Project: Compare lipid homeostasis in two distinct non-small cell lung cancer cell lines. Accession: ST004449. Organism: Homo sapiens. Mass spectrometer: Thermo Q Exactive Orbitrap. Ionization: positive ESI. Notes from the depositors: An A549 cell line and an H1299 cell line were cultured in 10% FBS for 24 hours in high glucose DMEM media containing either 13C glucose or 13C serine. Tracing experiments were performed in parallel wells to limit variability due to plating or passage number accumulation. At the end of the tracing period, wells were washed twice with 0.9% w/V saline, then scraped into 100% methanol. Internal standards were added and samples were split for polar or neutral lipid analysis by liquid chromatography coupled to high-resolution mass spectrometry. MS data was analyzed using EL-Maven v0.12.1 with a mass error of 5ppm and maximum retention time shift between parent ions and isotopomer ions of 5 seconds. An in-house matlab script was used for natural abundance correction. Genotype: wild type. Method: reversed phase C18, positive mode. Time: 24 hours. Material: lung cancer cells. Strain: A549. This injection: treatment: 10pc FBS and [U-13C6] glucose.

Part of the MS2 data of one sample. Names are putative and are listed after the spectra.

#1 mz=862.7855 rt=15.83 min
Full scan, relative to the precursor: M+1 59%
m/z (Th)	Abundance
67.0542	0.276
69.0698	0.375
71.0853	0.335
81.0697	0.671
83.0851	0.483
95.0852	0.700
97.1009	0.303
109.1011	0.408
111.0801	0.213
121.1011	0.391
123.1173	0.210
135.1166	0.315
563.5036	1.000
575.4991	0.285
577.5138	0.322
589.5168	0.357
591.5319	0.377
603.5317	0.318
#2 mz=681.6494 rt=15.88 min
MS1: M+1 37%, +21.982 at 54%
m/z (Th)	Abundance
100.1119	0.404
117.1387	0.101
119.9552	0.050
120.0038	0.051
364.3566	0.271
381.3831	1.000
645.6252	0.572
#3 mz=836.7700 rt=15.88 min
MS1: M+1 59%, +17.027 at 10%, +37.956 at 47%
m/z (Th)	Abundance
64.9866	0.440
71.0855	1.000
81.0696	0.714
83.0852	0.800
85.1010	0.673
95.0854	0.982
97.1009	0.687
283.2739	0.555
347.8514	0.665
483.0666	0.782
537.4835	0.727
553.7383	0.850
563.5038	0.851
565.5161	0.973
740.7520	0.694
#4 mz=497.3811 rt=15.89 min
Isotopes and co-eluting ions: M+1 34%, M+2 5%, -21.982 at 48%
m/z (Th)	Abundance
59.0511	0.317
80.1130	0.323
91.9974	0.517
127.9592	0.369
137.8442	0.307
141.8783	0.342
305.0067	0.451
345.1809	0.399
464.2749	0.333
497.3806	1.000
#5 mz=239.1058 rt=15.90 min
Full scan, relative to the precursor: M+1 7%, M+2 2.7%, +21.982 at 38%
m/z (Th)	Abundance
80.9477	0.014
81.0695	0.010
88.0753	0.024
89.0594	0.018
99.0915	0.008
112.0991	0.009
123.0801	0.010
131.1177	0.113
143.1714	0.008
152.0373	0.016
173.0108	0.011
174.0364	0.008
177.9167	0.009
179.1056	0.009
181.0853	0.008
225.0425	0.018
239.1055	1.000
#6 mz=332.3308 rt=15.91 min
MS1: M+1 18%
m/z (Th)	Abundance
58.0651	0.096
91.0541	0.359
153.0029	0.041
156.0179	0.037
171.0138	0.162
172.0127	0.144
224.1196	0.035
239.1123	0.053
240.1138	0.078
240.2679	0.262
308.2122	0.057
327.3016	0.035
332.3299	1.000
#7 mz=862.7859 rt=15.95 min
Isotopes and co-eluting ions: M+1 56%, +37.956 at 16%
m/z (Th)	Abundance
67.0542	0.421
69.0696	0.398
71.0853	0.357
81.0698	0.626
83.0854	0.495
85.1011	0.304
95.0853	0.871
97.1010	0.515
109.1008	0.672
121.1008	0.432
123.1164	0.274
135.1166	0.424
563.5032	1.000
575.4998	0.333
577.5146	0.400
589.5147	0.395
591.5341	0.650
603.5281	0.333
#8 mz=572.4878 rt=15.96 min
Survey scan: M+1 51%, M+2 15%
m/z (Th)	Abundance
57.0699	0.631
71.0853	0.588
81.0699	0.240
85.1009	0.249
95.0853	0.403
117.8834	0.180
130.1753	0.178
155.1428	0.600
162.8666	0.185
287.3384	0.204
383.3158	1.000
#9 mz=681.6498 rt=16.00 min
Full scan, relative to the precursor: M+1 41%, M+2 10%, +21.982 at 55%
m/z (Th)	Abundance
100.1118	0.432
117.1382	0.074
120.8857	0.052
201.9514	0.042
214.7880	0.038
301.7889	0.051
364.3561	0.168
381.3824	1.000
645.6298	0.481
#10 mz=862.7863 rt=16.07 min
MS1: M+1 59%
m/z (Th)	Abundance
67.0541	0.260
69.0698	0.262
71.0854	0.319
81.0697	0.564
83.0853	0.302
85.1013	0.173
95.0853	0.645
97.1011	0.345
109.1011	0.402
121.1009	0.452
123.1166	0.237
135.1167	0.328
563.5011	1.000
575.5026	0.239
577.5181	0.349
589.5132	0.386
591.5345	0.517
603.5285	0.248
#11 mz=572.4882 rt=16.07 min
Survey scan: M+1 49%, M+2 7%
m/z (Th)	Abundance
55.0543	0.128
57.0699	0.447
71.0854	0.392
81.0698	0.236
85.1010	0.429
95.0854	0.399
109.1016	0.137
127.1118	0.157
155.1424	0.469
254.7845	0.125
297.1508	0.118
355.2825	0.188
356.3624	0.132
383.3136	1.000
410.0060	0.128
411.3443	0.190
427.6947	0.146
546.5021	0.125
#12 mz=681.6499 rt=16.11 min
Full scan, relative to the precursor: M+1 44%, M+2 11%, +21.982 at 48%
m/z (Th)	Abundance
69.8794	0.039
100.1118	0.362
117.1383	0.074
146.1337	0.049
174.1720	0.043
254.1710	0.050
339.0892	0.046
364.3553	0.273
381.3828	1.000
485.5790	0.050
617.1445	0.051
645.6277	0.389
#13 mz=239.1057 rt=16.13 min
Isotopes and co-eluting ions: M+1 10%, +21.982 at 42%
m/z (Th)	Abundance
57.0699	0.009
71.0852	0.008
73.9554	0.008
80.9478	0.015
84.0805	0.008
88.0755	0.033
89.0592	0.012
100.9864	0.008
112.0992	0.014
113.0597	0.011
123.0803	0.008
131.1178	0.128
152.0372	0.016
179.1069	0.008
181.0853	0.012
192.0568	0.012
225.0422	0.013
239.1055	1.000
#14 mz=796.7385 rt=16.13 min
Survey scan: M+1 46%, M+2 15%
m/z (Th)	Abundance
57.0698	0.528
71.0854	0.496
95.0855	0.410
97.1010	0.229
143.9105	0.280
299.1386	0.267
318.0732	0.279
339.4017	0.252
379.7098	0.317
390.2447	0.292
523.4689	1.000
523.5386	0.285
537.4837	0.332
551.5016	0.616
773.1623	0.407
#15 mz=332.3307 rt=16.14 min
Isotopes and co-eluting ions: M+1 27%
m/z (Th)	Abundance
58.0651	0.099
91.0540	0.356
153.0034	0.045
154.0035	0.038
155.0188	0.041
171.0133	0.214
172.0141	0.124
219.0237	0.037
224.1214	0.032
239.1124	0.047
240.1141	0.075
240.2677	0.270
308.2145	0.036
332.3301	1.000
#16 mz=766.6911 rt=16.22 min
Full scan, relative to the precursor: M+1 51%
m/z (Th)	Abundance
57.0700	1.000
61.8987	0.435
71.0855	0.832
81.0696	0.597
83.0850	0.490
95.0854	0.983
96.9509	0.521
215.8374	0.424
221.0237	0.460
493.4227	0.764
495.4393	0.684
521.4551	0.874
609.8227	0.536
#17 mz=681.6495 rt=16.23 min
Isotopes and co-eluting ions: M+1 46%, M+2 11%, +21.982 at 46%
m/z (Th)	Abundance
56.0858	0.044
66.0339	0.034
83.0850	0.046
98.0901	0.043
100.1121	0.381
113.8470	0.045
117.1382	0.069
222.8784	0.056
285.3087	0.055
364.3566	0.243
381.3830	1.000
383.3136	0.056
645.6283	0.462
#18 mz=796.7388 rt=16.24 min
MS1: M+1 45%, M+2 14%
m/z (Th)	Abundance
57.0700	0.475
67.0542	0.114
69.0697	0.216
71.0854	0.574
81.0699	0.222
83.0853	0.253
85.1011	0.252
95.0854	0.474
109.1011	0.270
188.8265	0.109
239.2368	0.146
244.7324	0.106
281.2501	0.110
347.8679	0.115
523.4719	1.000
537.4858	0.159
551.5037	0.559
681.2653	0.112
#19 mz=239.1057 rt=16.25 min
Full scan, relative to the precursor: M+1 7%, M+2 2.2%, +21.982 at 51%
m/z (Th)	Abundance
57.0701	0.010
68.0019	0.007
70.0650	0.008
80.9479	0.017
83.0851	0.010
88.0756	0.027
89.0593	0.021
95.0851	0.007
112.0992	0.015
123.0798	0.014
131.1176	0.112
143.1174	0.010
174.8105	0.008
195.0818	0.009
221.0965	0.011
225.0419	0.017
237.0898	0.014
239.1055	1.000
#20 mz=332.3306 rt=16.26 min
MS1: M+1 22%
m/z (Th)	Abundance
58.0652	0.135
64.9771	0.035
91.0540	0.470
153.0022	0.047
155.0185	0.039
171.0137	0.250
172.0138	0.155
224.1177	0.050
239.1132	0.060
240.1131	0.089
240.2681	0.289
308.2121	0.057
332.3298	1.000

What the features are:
1 (862.7855): Composition C54H104NO6+; not identified further. Class: Glycerolipids.
Fragment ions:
  67.0542 C5H7+
  69.0698 C5H9+
  71.0853 C5H11+
  81.0697 C6H9+
  83.0851 C6H11+
  95.0852 C7H11+
  97.1009 C7H13+
  109.1011 C8H13+
  111.0801 C7H11O+
  121.1011 C9H13+
  123.1173 C9H15+
  135.1166 C10H15+
  563.5036 C36H67O4+
  589.5168 C38H69O4+
  591.5319 C38H71O4+
  603.5317 C39H71O4+
2 (681.6494): C42H85N2O4+; most likely C42H84N2O4 as [M+H]+. No structure assigned. Class: Fatty Acyls. Estimated probability 0.99.
Chance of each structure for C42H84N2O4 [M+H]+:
  0.30 CCCCCCC(O)CCCCCCCCCCC(=O)NCCCCCCNC(=O)CCCCCCCCCCC(O)CCCCCC
  0.70 not listed
Fragment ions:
  100.1119 C6H14N+
  117.1387 C6H17N2+
  364.3566 C24H46NO+
  381.3831 C24H49N2O+
  645.6252 C42H81N2O2+ (loss of 2 H2O)
3 (836.7700): Ion formula probably C52H102NO6+.
Fragment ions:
  64.9866 HO4+
  71.0855 C5H11+
  81.0696 C6H9+
  83.0852 C6H11+
  85.1010 C6H13+
  95.0854 C7H11+
  97.1009 C7H13+
  563.5038 C36H67O4+
  565.5161 C36H69O4+
4 (497.3811): No confident match or formula.
5 (239.1058): C8H18N2O4S, seen as [M+H]+; assigned to 4-(2-Hydroxyethyl)-1-piperazineethanesulfonic acid, O=S(=O)(O)CCN1CCN(CCO)CC1. Class: Diazinanes.
Chance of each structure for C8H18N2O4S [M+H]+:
  0.96 4-(2-Hydroxyethyl)-1-piperazineethanesulfonic acid, O=S(=O)(O)CCN1CCN(CCO)CC1
  0.04 not listed
Fragment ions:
  81.0695 C6H9+
  88.0753 C4H10NO+
  89.0594 C4H9O2+
  99.0915 C5H11N2+
  123.0801 C8H11O+
  131.1177 C6H15N2O+ (*N1CCN(CCO)CC1)
  152.0373 C4H10NO3S+ (loss of C4H9NO)
  239.1055 precursor
6 (332.3308): Benzyl-dimethyl-tetradecylammonium, CCCCCCCCCCCCCC[N+](C)(C)Cc1ccccc1 or a close isomer (C23H42N, [M]+). Class: Benzene and substituted derivatives.
Chance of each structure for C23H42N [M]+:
  0.48 Benzyl-dimethyl-tetradecylammonium, CCCCCCCCCCCCCC[N+](C)(C)Cc1ccccc1
  0.52 not listed
Fragment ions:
  58.0651 C3H8N+
  91.0541 C7H7+
  240.2679 C16H34N+ (loss of C7H8)
  332.3299 precursor
7 (862.7859): [M+NH4]+ of TG 51:2, C54H100O6 (rule-based lipid annotation). Sum composition; the individual chains are not resolved.
Fragment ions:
  67.0542 C5H7+
  69.0696 C5H9+
  71.0853 C5H11+
  81.0698 C6H9+
  83.0854 C6H11+
  85.1011 C6H13+
  95.0853 C7H11+
  97.1010 C7H13+
  109.1008 C8H13+
  121.1008 C9H13+
  123.1164 C9H15+
  135.1166 C10H15+
  563.5032 C36H67O4+
  575.4998 C37H67O4+
  591.5341 C38H71O4+
8 (572.4878): Level 3: TG 30:0 | C33H62O6 | [M+NH4]+. Sum composition; the individual chains are not resolved.
Fragment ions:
  57.0699 C4H9+
  71.0853 C5H11+
  81.0699 C6H9+
  85.1009 C6H13+
  95.0853 C7H11+
  155.1428 C10H19O+
  383.3158 C23H43O4+
9 (681.6498): C42H85N2O4+; most likely C42H84N2O4 as [M+H]+. No structure assigned. Class: Fatty Acyls. Estimated probability 0.99.
Chance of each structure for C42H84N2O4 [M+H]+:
  0.30 CCCCCCC(O)CCCCCCCCCCC(=O)NCCCCCCNC(=O)CCCCCCCCCCC(O)CCCCCC
  0.70 not listed
Fragment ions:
  100.1118 C6H14N+
  117.1382 C6H17N2+
  364.3561 C24H46NO+
  381.3824 C24H49N2O+
  645.6298 C42H81N2O2+ (loss of 2 H2O)
10 (862.7863): Level 3: TG 51:2 | C54H100O6 | [M+NH4]+.
Fragment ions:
  67.0541 C5H7+
  69.0698 C5H9+
  71.0854 C5H11+
  81.0697 C6H9+
  83.0853 C6H11+
  85.1013 C6H13+
  95.0853 C7H11+
  97.1011 C7H13+
  109.1011 C8H13+
  121.1009 C9H13+
  123.1166 C9H15+
  135.1167 C10H15+
  563.5011 C36H67O4+
  575.5026 C37H67O4+
  577.5181 C37H69O4+
  591.5345 C38H71O4+
11 (572.4882): Lipid: TG 30:0 (C33H62O6, [M+NH4]+). Only the total of carbons and double bonds is known.
Fragment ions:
  55.0543 C4H7+
  57.0699 C4H9+
  71.0854 C5H11+
  81.0698 C6H9+
  85.1010 C6H13+
  95.0854 C7H11+
  109.1016 C8H13+
  127.1118 C8H15O+
  155.1424 C10H19O+
  355.2825 C21H39O4+
  383.3136 C23H43O4+
  411.3443 C25H47O4+
12 (681.6499): C42H85N2O4+; most likely C42H84N2O4 as [M+H]+. No structure assigned. Class: Fatty Acyls.
Chance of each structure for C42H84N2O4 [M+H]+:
  0.30 CCCCCCC(O)CCCCCCCCCCC(=O)NCCCCCCNC(=O)CCCCCCCCCCC(O)CCCCCC
  0.70 not listed
Fragment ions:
  100.1118 C6H14N+
  117.1383 C6H17N2+
  364.3553 C24H46NO+
  381.3828 C24H49N2O+
  645.6277 C42H81N2O2+ (loss of 2 H2O)
13 (239.1057): C8H18N2O4S, seen as [M+H]+; assigned to 4-(2-Hydroxyethyl)-1-piperazineethanesulfonic acid, O=S(=O)(O)CCN1CCN(CCO)CC1. Class: Diazinanes. Estimated probability 0.95.
Chance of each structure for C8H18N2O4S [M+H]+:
  0.95 4-(2-Hydroxyethyl)-1-piperazineethanesulfonic acid, O=S(=O)(O)CCN1CCN(CCO)CC1
  0.05 not listed
Fragment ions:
  57.0699 C4H9+
  71.0852 C5H11+
  84.0805 C5H10N+
  88.0755 C4H10NO+
  89.0592 C4H9O2+
  100.9864 C3HO4+
  113.0597 C6H9O2+
  123.0803 C8H11O+
  131.1178 C6H15N2O+ (*N1CCN(CCO)CC1)
  152.0372 C4H10NO3S+ (loss of C4H9NO)
  239.1055 precursor
14 (796.7385): Level 3: TG 46:0 | C49H94O6 | [M+NH4]+. Only the total of carbons and double bonds is known.
Fragment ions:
  57.0698 C4H9+
  71.0854 C5H11+
  95.0855 C7H11+
  97.1010 C7H13+
  523.4689 C33H63O4+
  551.5016 C35H67O4+
15 (332.3307): Benzyl-dimethyl-tetradecylammonium, CCCCCCCCCCCCCC[N+](C)(C)Cc1ccccc1 or a close isomer (C23H42N, [M]+). Class: Benzene and substituted derivatives.
Chance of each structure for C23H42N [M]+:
  0.48 Benzyl-dimethyl-tetradecylammonium, CCCCCCCCCCCCCC[N+](C)(C)Cc1ccccc1
  0.52 not listed
Fragment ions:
  58.0651 C3H8N+
  91.0540 C7H7+
  240.2677 C16H34N+ (loss of C7H8)
  332.3301 precursor
16 (766.6911): [M+NH4]+ of TG 44:1, C47H88O6 (rule-based lipid annotation).
Fragment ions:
  57.0700 C4H9+
  71.0855 C5H11+
  81.0696 C6H9+
  83.0850 C6H11+
  95.0854 C7H11+
  493.4227 C31H57O4+
  495.4393 C31H59O4+
  521.4551 C33H61O4+
17 (681.6495): C42H85N2O4+; most likely C42H84N2O4 as [M+H]+. No structure assigned. Class: Fatty Acyls. Estimated probability 0.98.
Chance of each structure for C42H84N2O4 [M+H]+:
  0.30 CCCCCCC(O)CCCCCCCCCCC(=O)NCCCCCCNC(=O)CCCCCCCCCCC(O)CCCCCC
  0.70 not listed
Fragment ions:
  83.0850 C6H11+
  100.1121 C6H14N+
  117.1382 C6H17N2+
  364.3566 C24H46NO+
  381.3830 C24H49N2O+
  383.3136 C23H43O4+
  645.6283 C42H81N2O2+ (loss of 2 H2O)
18 (796.7388): triacylglycerol; TG 46:0; C49H94O6; [M+NH4]+.
Fragment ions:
  57.0700 C4H9+
  67.0542 C5H7+
  69.0697 C5H9+
  71.0854 C5H11+
  81.0699 C6H9+
  83.0853 C6H11+
  85.1011 C6H13+
  95.0854 C7H11+
  109.1011 C8H13+
  239.2368 C16H31O+
  523.4719 C33H63O4+
  537.4858 C34H65O4+
  551.5037 C35H67O4+
19 (239.1057): C8H18N2O4S, seen as [M+H]+; assigned to 4-(2-Hydroxyethyl)-1-piperazineethanesulfonic acid, O=S(=O)(O)CCN1CCN(CCO)CC1. Class: Diazinanes. Estimated probability 0.95.
Chance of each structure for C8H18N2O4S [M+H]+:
  0.95 4-(2-Hydroxyethyl)-1-piperazineethanesulfonic acid, O=S(=O)(O)CCN1CCN(CCO)CC1
  0.05 not listed
Fragment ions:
  57.0701 C4H9+
  70.0650 C4H8N+
  83.0851 C6H11+
  88.0756 C4H10NO+
  89.0593 C4H9O2+
  95.0851 C7H11+
  123.0798 C8H11O+
  131.1176 C6H15N2O+ (*N1CCN(CCO)CC1)
  143.1174 C7H15N2O+ (*CN1CCN(CCO)CC1)
  239.1055 precursor
20 (332.3306): Benzyl-dimethyl-tetradecylammonium, CCCCCCCCCCCCCC[N+](C)(C)Cc1ccccc1 or a close isomer (C23H42N, [M]+). Class: Benzene and substituted derivatives.
Chance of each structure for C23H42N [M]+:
  0.48 Benzyl-dimethyl-tetradecylammonium, CCCCCCCCCCCCCC[N+](C)(C)Cc1ccccc1
  0.52 not listed
Fragment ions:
  58.0652 C3H8N+
  91.0540 C7H7+
  240.2681 C16H34N+ (loss of C7H8)
  332.3298 precursor
